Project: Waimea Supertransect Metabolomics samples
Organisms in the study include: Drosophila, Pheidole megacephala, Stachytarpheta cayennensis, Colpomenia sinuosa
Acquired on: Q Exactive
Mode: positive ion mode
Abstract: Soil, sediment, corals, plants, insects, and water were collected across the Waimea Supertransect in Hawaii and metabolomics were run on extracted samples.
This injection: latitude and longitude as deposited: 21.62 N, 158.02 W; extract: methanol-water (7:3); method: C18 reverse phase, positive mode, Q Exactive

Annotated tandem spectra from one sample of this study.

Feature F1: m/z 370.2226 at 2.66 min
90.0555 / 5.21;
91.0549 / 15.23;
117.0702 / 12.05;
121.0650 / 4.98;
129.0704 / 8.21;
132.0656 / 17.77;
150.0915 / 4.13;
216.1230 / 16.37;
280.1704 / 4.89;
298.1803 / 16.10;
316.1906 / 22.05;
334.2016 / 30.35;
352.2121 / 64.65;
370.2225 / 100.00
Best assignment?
C19H32NO6+; most likely C19H31NO6 as [M+H]+. No structure assigned.
Candidates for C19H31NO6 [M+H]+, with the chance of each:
OCC1NC(C(O)CCCC(O)CC(O)Cc2ccccc2)C(O)C1O (in silico) (0.14)
none of these (0.86)
Assigned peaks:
90.0555 C3H8NO2+
91.0549 C7H7+
117.0702 C9H9+
121.0650 C8H9O+
129.0704 C10H9+
132.0656 C5H10NO3+
150.0915 C9H12NO+
216.1230 C10H18NO4+
280.1704 C19H22NO+ (loss of H10O5)
298.1803 C19H24NO2+ (loss of H8O4)
316.1906 C19H26NO3+ (loss of 3 H2O)
334.2016 C19H28NO4+ (loss of 2 H2O)
352.2121 C19H30NO5+ (loss of H2O)
370.2225 C19H32NO6+ precursor

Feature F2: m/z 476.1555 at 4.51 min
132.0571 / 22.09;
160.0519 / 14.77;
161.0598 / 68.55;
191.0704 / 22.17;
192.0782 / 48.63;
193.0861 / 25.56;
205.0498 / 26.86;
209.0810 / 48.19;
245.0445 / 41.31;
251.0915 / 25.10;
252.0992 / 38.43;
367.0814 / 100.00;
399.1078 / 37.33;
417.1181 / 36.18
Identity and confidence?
Composition C23H26NO10+; not identified further.
Assigned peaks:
132.0571 C9H8O+•
160.0519 C10H8O2+•
161.0598 C10H9O2+
191.0704 C11H11O3+
192.0782 C11H12O3+•
193.0861 C11H13O3+
205.0498 C11H9O4+
209.0810 C11H13O4+
245.0445 C13H9O5+
251.0915 C13H15O5+
252.0992 C13H16O5+•
367.0814 C20H15O7+
399.1078 C21H19O8+ (loss of C2H7NO2)
417.1181 C21H21O9+ (loss of C2H5NO)

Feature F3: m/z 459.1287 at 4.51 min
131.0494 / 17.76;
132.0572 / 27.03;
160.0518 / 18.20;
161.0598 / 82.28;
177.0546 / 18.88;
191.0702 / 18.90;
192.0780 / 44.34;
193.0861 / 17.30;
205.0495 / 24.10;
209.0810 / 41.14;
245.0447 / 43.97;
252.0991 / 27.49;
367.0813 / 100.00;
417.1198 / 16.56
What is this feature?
Composition C23H23O10+; not identified further.
Assigned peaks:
131.0494 C9H7O+
132.0572 C9H8O+•
160.0518 C10H8O2+•
161.0598 C10H9O2+
177.0546 C10H9O3+
191.0702 C11H11O3+
192.0780 C11H12O3+•
193.0861 C11H13O3+
205.0495 C11H9O4+
209.0810 C11H13O4+
245.0447 C13H9O5+
252.0991 C13H16O5+•
367.0813 C20H15O7+ (loss of C3H8O3)
417.1198 C21H21O9+ (loss of C2H2O)

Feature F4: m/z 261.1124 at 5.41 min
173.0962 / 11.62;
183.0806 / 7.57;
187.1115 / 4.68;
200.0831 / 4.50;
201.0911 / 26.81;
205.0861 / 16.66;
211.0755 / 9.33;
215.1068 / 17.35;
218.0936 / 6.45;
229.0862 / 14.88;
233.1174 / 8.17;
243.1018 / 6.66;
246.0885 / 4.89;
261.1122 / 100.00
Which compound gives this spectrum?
Composition C15H17O4+; not identified further.
Assigned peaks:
173.0962 C12H13O+ (loss of C3H4O3)
183.0806 C13H11O+ (loss of C2H6O3)
187.1115 C13H15O+ (loss of C2H2O3)
200.0831 C13H12O2+•
201.0911 C13H13O2+ (loss of C2H4O2)
205.0861 C12H13O3+ (loss of C3H4O)
211.0755 C14H11O2+ (loss of CH6O2)
215.1068 C14H15O2+ (loss of CH2O2)
218.0936 C13H14O3+•
229.0862 C14H13O3+ (loss of CH4O)
233.1174 C14H17O3+ (loss of CO)
243.1018 C15H15O3+ (loss of H2O)
246.0885 C14H14O4+•
261.1122 C15H17O4+ precursor
